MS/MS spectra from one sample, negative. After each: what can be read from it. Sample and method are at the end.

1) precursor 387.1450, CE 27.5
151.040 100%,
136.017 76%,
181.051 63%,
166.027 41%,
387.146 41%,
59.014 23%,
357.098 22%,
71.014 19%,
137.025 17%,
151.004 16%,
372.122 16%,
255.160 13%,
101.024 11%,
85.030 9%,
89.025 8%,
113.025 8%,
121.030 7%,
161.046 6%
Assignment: Composition C21H23O7-; not identified further. (p = 1.00).
Assigned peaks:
387.146 = C21H23O7- (precursor)
372.122 = C20H20O7-•
357.098 = C19H17O7- loss of C2H6
181.051 = C9H9O4-
166.027 = C8H6O4-•
161.046 = C6H9O5-
151.040 = C8H7O3-
137.025 = C7H5O3-
136.017 = C7H4O3-•
121.030 = C7H5O2-
113.025 = C5H5O3-
101.024 = C4H5O3-
89.025 = C3H5O3-
85.030 = C4H5O2-
71.014 = C3H3O2-
59.014 = C2H3O2-

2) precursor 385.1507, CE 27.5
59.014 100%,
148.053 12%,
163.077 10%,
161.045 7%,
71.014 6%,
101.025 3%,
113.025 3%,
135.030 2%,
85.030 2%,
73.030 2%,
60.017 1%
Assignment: Composition C18H25O9-; not identified further. (p = 0.98).
Assigned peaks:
163.077 = C10H11O2-
161.045 = C6H9O5-
148.053 = C9H8O2-•
71.014 = C3H3O2-
59.014 = C2H3O2-

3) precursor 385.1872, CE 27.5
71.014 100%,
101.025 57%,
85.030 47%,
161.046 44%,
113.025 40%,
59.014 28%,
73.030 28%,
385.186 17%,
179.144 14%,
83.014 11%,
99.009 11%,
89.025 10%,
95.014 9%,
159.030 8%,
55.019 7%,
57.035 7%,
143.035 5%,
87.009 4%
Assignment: Ion C19H29O8-, likely [M-H]- of C19H30O8; structure open. (p = 0.99).
Assigned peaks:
385.186 = C19H29O8- (precursor)
179.144 = C12H19O-
161.046 = C6H9O5-
159.030 = C6H7O5-
143.035 = C6H7O4-
113.025 = C5H5O3-
101.025 = C4H5O3-
99.009 = C4H3O3-
95.014 = C5H3O2-
89.025 = C3H5O3-
85.030 = C4H5O2-
83.014 = C4H3O2-
73.030 = C3H5O2-
71.014 = C3H3O2-
59.014 = C2H3O2-
57.035 = C3H5O-
55.019 = C3H3O-
Chance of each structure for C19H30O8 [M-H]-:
11% CC(CCC1C(C(=O)O)=CC=CC1(C)C)OC1OC(CO)C(O)C(O)C1O (in silico)
89% something else

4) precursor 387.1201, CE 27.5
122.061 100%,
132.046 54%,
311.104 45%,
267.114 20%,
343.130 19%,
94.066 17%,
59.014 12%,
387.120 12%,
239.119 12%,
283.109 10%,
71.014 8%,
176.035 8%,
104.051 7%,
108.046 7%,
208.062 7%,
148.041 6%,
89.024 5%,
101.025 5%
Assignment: Ion C19H19N2O7-, likely [M-H]- of C19H20N2O7; structure open. (p = 0.76).
Assigned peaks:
387.120 = C19H19N2O7- (precursor)
343.130 = C18H19N2O5- loss of CO2
311.104 = C17H15N2O4- loss of C2H4O3
283.109 = C16H15N2O3-
267.114 = C16H15N2O2-
239.119 = C15H15N2O-
208.062 = C10H10NO4-
176.035 = C9H6NO3-
148.041 = C8H6NO2-
132.046 = C8H6NO-
122.061 = C7H8NO-
108.046 = C6H6NO-
104.051 = C7H6N-
101.025 = C4H5O3-
94.066 = C6H8N-
89.024 = C3H5O3-
71.014 = C3H3O2-
59.014 = C2H3O2-

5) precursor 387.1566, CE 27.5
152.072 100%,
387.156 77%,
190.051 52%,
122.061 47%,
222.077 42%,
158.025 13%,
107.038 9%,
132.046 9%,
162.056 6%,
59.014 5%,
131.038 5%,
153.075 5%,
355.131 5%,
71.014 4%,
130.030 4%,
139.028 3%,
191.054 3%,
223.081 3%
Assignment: Ion C20H23N2O6-, likely [M-H]- of C20H24N2O6; structure open. (p = 0.98).
Assigned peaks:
387.156 = C20H23N2O6- (precursor)
355.131 = C19H19N2O5- loss of CH4O
222.077 = C11H12NO4-
190.051 = C10H8NO3-
162.056 = C9H8NO2-
152.072 = C8H10NO2-
132.046 = C8H6NO-
122.061 = C7H8NO-
59.014 = C2H3O2-

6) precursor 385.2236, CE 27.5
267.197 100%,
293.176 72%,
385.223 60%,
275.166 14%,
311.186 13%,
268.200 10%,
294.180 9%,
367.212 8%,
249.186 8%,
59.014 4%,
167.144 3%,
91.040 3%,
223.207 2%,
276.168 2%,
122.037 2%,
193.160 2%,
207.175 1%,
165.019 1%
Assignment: Composition C20H33O7-; not identified further. (p = 1.00).
Assigned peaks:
385.223 = C20H33O7- (precursor)
367.212 = C20H31O6- loss of H2O
311.186 = C17H27O5- loss of C3H6O2
293.176 = C17H25O4- loss of C3H8O3
275.166 = C17H23O3-
267.197 = C16H27O3-
249.186 = C16H25O2-

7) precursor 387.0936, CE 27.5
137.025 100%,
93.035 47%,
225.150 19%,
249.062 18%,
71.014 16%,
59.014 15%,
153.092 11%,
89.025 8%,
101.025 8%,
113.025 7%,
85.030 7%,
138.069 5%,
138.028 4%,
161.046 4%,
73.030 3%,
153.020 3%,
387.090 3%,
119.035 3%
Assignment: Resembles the [M-H]- spectrum of 6-(3-benzoyloxy-2-hydroxypropoxy)-3,4,5-trihydroxyoxane-2-carboxylic acid (O=C(OCC(O)COC1OC(C(=O)O)C(O)C(O)C1O)c1ccccc1, m/z 371.0984); the precursor differs by +O. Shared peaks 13, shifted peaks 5. Formula C16H20O11, [M-H]-. The formula is firmer than the structure. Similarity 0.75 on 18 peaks.
Assigned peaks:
387.090 = C16H19O11- (precursor)
249.062 = C9H13O8-
137.025 = C7H5O3-
113.025 = C5H5O3-
101.025 = C4H5O3-
93.035 = C6H5O-
89.025 = C3H5O3-
85.030 = C4H5O2-
73.030 = C3H5O2-
71.014 = C3H3O2-
59.014 = C2H3O2-

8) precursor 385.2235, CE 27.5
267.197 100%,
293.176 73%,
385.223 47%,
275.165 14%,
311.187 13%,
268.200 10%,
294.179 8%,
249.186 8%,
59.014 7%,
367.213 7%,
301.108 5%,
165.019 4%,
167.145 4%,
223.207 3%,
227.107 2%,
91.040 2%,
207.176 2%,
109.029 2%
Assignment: Composition C20H33O7-; not identified further. (p = 1.00).
Assigned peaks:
385.223 = C20H33O7- (precursor)
367.213 = C20H31O6- loss of H2O
311.187 = C17H27O5- loss of C3H6O2
293.176 = C17H25O4- loss of C3H8O3
275.165 = C17H23O3-
267.197 = C16H27O3-
249.186 = C16H25O2-
59.014 = C2H3O2-

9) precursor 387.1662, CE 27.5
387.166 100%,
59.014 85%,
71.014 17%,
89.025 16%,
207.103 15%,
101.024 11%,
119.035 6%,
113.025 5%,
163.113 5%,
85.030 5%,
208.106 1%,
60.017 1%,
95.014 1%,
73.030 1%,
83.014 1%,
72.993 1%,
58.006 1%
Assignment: Ion C18H27O9-, likely [M-H]- of C18H28O9; structure open. (p = 0.99).
Assigned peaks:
387.166 = C18H27O9- (precursor)
207.103 = C12H15O3-
163.113 = C11H15O-
119.035 = C4H7O4-
113.025 = C5H5O3-
101.024 = C4H5O3-
89.025 = C3H5O3-
85.030 = C4H5O2-
71.014 = C3H3O2-
59.014 = C2H3O2-
Chance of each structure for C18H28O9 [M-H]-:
30% 12:4+3O fatty acyl hexoside, O=C(O)CC1CCC(=O)C1CC=CCCOC1OC(CO)C(O)C(O)C1O
7% CC=CC(CC1C(=O)CCC1CC(=O)O)OC1OC(CO)C(O)C(O)C1O
5% beta-Glucopyranosyl-11-hydroxyjasmonic acid, CC(C=CCC1C(=O)CCC1CC(=O)O)OC1OC(CO)C(O)C(O)C1O
4% O=C(O)CC1CCC(=O)C1CC=CCCOC1C(CO)OC(O)C(O)C1O
4% CCC=CCC1C(=O)CC(OC2OC(CO)C(O)C(O)C2O)C1CC(=O)O
50% something else

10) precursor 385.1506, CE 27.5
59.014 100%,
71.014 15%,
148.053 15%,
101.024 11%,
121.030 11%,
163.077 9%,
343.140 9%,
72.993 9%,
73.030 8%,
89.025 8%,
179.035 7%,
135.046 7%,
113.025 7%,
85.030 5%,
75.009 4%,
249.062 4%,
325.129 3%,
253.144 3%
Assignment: Composition C18H25O9-; not identified further. (p = 1.00).
Assigned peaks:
343.140 = C16H23O8- loss of C2H2O
179.035 = C9H7O4-
163.077 = C10H11O2-
148.053 = C9H8O2-•
135.046 = C8H7O2-
121.030 = C7H5O2-
113.025 = C5H5O3-
101.024 = C4H5O3-
89.025 = C3H5O3-
85.030 = C4H5O2-
73.030 = C3H5O2-
72.993 = C2HO3-
71.014 = C3H3O2-
59.014 = C2H3O2-
Chance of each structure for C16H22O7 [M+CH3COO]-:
17% Eugenyl glucoside, C=CCc1ccc(OC2OC(CO)C(O)C(O)C2O)c(OC)c1
83% something else

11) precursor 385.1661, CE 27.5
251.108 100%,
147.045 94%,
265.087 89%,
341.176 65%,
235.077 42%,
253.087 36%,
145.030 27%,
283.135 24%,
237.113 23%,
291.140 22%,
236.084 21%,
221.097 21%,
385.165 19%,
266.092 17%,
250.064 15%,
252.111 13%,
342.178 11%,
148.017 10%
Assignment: Best ion formula, uncertain: C22H25O6-. (p = 0.83).
Assigned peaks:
385.165 = C22H25O6- (precursor)
341.176 = C21H25O4- loss of CO2
291.140 = C20H19O2- loss of C2H6O4
283.135 = C18H19O3-
265.087 = C17H13O3-
253.087 = C16H13O3-
251.108 = C17H15O2-
250.064 = C16H10O3-•
237.113 = C13H17O4-
236.084 = C16H12O2-•
235.077 = C16H11O2-
221.097 = C16H13O-
147.045 = C9H7O2-
145.030 = C9H5O2-

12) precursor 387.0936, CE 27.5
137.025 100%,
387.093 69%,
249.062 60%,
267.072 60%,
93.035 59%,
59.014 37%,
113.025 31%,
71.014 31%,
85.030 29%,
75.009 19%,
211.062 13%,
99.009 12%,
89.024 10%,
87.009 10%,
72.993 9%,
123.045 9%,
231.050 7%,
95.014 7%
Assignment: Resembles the [M-H]- spectrum of 6-(3-benzoyloxy-2-hydroxypropoxy)-3,4,5-trihydroxyoxane-2-carboxylic acid (O=C(OCC(O)COC1OC(C(=O)O)C(O)C(O)C1O)c1ccccc1, m/z 371.0984); the precursor differs by +O. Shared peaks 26, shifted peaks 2. Formula C16H20O11, [M-H]-. Likely change: an extra oxygen (hydroxylated or oxidized form). Treat the relationship as a lead only.
Assigned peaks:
387.093 = C16H19O11- (precursor)
249.062 = C9H13O8-
137.025 = C7H5O3-
113.025 = C5H5O3-
99.009 = C4H3O3-
95.014 = C5H3O2-
93.035 = C6H5O-
89.024 = C3H5O3-
87.009 = C3H3O3-
85.030 = C4H5O2-
75.009 = C2H3O3-
72.993 = C2HO3-
71.014 = C3H3O2-
59.014 = C2H3O2-

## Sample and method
Source given for the study: Amorpha fruticosa
Acquired on: Q Exactive
Title: Reference metabolome of Amorpha fruticosa, several tissues, redundant spectra removed
